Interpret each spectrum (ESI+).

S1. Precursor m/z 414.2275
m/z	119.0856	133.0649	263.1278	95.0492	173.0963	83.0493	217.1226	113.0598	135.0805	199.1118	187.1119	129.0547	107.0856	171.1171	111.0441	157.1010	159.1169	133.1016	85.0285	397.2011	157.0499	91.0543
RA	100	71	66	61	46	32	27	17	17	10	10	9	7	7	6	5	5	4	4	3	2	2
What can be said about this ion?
Ion formula C24H32NO5+; adduct and structure open. Elutes at 5.5 min.
Annotated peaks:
- 83.0493 C5H7O+
- 95.0492 C6H7O+
- 107.0856 C8H11+
- 111.0441 C6H7O2+
- 113.0598 C6H9O2+
- 119.0856 C9H11+
- 129.0547 C6H9O3+
- 133.0649 C9H9O+
- 133.1016 C10H13+
- 135.0805 C9H11O+
- 157.1010 C12H13+
- 159.1169 C12H15+
- 171.1171 C13H15+
- 173.0963 C12H13O+
- 187.1119 C13H15O+
- 199.1118 C14H15O+
- 217.1226 C14H17O2+ (C10H15NO3 lost)
- 263.1278 C15H19O4+ (C9H13NO lost)

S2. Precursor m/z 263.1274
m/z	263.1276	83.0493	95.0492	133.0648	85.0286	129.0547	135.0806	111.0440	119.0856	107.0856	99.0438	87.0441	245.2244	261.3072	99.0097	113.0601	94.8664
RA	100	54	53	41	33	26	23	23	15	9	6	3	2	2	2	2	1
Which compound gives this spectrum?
Ion formula C15H19O4+; adduct and structure open. Elutes at 5.6 min.
Annotated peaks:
- 83.0493 C5H7O+ (C10H12O3 lost)
- 85.0286 C4H5O2+ (C11H14O2 lost)
- 87.0441 C4H7O2+ (C11H12O2 lost)
- 95.0492 C6H7O+ (C9H12O3 lost)
- 99.0438 C5H7O2+ (C10H12O2 lost)
- 107.0856 C8H11+ (C7H8O4 lost)
- 111.0440 C6H7O2+ (C9H12O2 lost)
- 119.0856 C9H11+ (C6H8O4 lost)
- 129.0547 C6H9O3+ (C9H10O lost)
- 133.0648 C9H9O+ (C6H10O3 lost)
- 135.0806 C9H11O+ (C6H8O3 lost)
- 263.1276 C15H19O4+ precursor

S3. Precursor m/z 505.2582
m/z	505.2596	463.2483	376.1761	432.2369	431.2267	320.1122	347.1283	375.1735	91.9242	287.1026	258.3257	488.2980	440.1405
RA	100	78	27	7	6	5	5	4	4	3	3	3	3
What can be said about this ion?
Unknown. Elutes at 5.7 min.

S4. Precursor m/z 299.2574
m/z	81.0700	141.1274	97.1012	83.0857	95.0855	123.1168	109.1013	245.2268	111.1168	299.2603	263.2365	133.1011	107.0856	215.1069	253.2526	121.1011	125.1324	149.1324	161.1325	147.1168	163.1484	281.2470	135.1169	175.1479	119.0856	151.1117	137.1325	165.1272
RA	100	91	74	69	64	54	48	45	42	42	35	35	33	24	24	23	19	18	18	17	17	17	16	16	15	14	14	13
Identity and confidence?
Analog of FA 18:2; mass difference +18.0106, +H2O. 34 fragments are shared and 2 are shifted. That gives C18H35O3+. Likely change: water added: a hydrated form, or a less dehydrated ion of the same compound. The link is tentative. Elutes at 5.8 min.
Annotated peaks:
- 81.0700 C6H9+
- 83.0857 C6H11+
- 95.0855 C7H11+
- 97.1012 C7H13+
- 107.0856 C8H11+ (C10H24O3 lost)
- 109.1013 C8H13+ (C10H22O3 lost)
- 111.1168 C8H15+ (C10H20O3 lost)
- 119.0856 C9H11+ (C9H24O3 lost)
- 121.1011 C9H13+ (C9H22O3 lost)
- 123.1168 C9H15+ (C9H20O3 lost)
- 125.1324 C9H17+ (C9H18O3 lost)
- 133.1011 C10H13+ (C8H22O3 lost)
- 135.1169 C10H15+ (C8H20O3 lost)
- 137.1325 C10H17+ (C8H18O3 lost)
- 141.1274 C9H17O+ (C9H18O2 lost)
- 147.1168 C11H15+ (C7H20O3 lost)
- 149.1324 C11H17+ (C7H18O3 lost)
- 151.1117 C10H15O+ (C8H20O2 lost)
- 161.1325 C12H17+ (C6H18O3 lost)
- 163.1484 C12H19+ (C6H16O3 lost)
- 245.2268 C18H29+ (3 H2O lost)
- 263.2365 C18H31O+ (2 H2O lost)
- 281.2470 C18H33O2+ (H2O lost)
- 299.2603 C18H35O3+ precursor

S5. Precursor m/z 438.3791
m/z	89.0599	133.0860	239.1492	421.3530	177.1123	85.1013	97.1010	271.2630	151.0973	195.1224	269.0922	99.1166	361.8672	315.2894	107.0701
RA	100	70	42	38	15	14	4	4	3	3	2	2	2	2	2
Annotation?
Likely formula C23H48O6 ([M+NH4]+, ion C23H52NO6+). Elutes at 6.1 min.
Annotated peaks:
- 85.1013 C6H13+
- 239.1492 C10H23O6+ (C13H29N lost)
- 421.3530 C23H49O6+ (NH3 lost)
Chance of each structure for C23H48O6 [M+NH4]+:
- 2-[2-[2-[2-(2-tridecoxyethoxy)ethoxy]ethoxy]ethoxy]ethanol, CCCCCCCCCCCCCOCCOCCOCCOCCOCCO: 0.30
- not listed: 0.70

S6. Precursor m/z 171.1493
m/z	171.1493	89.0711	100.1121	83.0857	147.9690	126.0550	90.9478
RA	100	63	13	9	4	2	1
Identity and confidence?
Likely formula C9H18N2O ([M+H]+, ion C9H19N2O+). Elutes at 6.9 min.
Annotated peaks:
- 83.0857 C6H11+ (C3H8N2O lost)
- 89.0711 C3H9N2O+ (C6H10 lost)
- 100.1121 C6H14N+ (C3H5NO lost)
- 171.1493 C9H19N2O+ precursor
Chance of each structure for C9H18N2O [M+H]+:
- 1-Cyclohexyl-3-ethylurea, CCNC(=O)NC1CCCCC1: 0.24
- 2-amino-N-cyclohexylpropanamide, CC(N)C(=O)NC1CCCCC1: 0.07
- not listed: 0.69

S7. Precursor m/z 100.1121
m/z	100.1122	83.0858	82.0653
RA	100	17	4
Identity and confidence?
Ion formula C6H14N+; adduct and structure open. Elutes at 7.0 min.
Annotated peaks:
- 83.0858 C6H11+ (NH3 lost)
- 100.1122 C6H14N+ precursor

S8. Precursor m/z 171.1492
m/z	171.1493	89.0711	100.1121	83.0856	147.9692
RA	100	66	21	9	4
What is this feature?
Likely formula C9H18N2O ([M+H]+, ion C9H19N2O+). Elutes at 7.1 min.
Annotated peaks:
- 83.0856 C6H11+ (C3H8N2O lost)
- 89.0711 C3H9N2O+ (C6H10 lost)
- 100.1121 C6H14N+ (C3H5NO lost)
- 171.1493 C9H19N2O+ precursor
Chance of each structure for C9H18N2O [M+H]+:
- 1-Cyclohexyl-3-ethylurea, CCNC(=O)NC1CCCCC1: 0.24
- 2-amino-N-cyclohexylpropanamide, CC(N)C(=O)NC1CCCCC1: 0.07
- not listed: 0.69

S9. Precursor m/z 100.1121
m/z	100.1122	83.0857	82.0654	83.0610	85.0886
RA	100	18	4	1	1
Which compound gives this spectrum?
Ion formula C6H14N+; adduct and structure open. Elutes at 7.2 min.
Annotated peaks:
- 83.0857 C6H11+ (NH3 lost)
- 100.1122 C6H14N+ precursor

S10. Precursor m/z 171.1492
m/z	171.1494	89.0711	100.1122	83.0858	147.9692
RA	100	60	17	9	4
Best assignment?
Likely formula C9H18N2O ([M+H]+, ion C9H19N2O+). Elutes at 7.2 min.
Annotated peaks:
- 83.0858 C6H11+ (C3H8N2O lost)
- 89.0711 C3H9N2O+ (C6H10 lost)
- 100.1122 C6H14N+ (C3H5NO lost)
- 171.1494 C9H19N2O+ precursor
Chance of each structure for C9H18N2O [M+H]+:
- 1-Cyclohexyl-3-ethylurea, CCNC(=O)NC1CCCCC1: 0.24
- 2-amino-N-cyclohexylpropanamide, CC(N)C(=O)NC1CCCCC1: 0.07
- not listed: 0.69

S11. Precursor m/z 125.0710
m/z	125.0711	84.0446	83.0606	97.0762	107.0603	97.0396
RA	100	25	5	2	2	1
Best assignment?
Ion formula C6H9N2O+; adduct and structure open. Elutes at 7.2 min.
Annotated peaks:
- 83.0606 C4H7N2+ (C2H2O lost)
- 84.0446 C4H6NO+ (C2H3N lost)
- 97.0762 C5H9N2+ (CO lost)
- 107.0603 C6H7N2+ (H2O lost)
- 125.0711 C6H9N2O+ precursor

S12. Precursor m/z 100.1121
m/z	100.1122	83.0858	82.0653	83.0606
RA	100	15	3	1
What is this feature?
Ion formula C6H14N+; adduct and structure open. Elutes at 7.3 min.
Annotated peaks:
- 83.0858 C6H11+ (NH3 lost)
- 100.1122 C6H14N+ precursor

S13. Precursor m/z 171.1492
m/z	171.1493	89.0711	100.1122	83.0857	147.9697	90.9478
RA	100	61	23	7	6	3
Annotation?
Likely formula C9H18N2O ([M+H]+, ion C9H19N2O+). Elutes at 7.3 min.
Annotated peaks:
- 83.0857 C6H11+ (C3H8N2O lost)
- 89.0711 C3H9N2O+ (C6H10 lost)
- 100.1122 C6H14N+ (C3H5NO lost)
- 171.1493 C9H19N2O+ precursor
Chance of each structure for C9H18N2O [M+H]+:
- 1-Cyclohexyl-3-ethylurea, CCNC(=O)NC1CCCCC1: 0.24
- 2-amino-N-cyclohexylpropanamide, CC(N)C(=O)NC1CCCCC1: 0.07
- not listed: 0.69

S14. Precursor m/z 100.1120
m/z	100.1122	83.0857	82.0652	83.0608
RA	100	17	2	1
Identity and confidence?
Ion formula C6H14N+; adduct and structure open. Elutes at 7.4 min.
Annotated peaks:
- 83.0857 C6H11+ (NH3 lost)
- 100.1122 C6H14N+ precursor

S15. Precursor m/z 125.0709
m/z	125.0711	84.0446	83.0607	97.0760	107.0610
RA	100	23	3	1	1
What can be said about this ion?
Ion formula C6H9N2O+; adduct and structure open. Elutes at 7.4 min.
Annotated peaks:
- 83.0607 C4H7N2+ (C2H2O lost)
- 84.0446 C4H6NO+ (C2H3N lost)
- 97.0760 C5H9N2+ (CO lost)
- 125.0711 C6H9N2O+ precursor

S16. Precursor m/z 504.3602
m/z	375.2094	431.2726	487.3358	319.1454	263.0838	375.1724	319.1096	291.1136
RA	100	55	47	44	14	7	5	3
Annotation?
Ion formula C30H51NO3P+; adduct and structure open. This ion alone may not settle the call. Elutes at 7.5 min.
Annotated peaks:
- 263.0838 C14H16O3P+
- 319.1454 C18H24O3P+ (C12H27N lost)
- 375.2094 C22H32O3P+ (C8H19N lost)
- 431.2726 C26H40O3P+ (C4H11N lost)
- 487.3358 C30H48O3P+ (NH3 lost)

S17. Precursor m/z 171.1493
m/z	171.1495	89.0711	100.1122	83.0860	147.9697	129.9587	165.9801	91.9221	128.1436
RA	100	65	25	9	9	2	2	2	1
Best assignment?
Likely formula C9H18N2O ([M+H]+, ion C9H19N2O+). Elutes at 7.5 min.
Annotated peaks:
- 83.0860 C6H11+ (C3H8N2O lost)
- 89.0711 C3H9N2O+ (C6H10 lost)
- 100.1122 C6H14N+ (C3H5NO lost)
- 171.1495 C9H19N2O+ precursor
Chance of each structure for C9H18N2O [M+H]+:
- 1-Cyclohexyl-3-ethylurea, CCNC(=O)NC1CCCCC1: 0.24
- 2-amino-N-cyclohexylpropanamide, CC(N)C(=O)NC1CCCCC1: 0.07
- not listed: 0.69

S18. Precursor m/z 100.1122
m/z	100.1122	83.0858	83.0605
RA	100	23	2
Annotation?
Ion formula C6H14N+; adduct and structure open. Elutes at 7.5 min.
Annotated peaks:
- 83.0858 C6H11+ (NH3 lost)
- 100.1122 C6H14N+ precursor

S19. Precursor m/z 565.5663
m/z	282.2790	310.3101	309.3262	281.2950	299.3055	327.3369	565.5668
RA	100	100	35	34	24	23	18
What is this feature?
Ion formula C36H73N2O2+; adduct and structure open. Elutes at 8.1 min.
Annotated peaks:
- 281.2950 C18H37N2+
- 282.2790 C18H36NO+
- 299.3055 C18H39N2O+
- 309.3262 C20H41N2+
- 310.3101 C20H40NO+
- 327.3369 C20H43N2O+
- 565.5668 C36H73N2O2+ precursor

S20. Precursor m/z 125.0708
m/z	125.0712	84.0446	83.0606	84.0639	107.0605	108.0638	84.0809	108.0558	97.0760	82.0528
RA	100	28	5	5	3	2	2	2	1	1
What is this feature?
Ion formula C6H9N2O+; adduct and structure open. Elutes at 9.7 min.
Annotated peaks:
- 83.0606 C4H7N2+ (C2H2O lost)
- 84.0446 C4H6NO+ (C2H3N lost)
- 97.0760 C5H9N2+ (CO lost)
- 107.0605 C6H7N2+ (H2O lost)
- 125.0712 C6H9N2O+ precursor

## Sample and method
Species: Homo sapiens
Instrument: Q Exactive
Sample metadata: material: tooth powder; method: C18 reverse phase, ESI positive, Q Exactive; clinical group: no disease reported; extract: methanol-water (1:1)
Dataset: phase2 1000 teeth
Keywords: Teeth, Stains
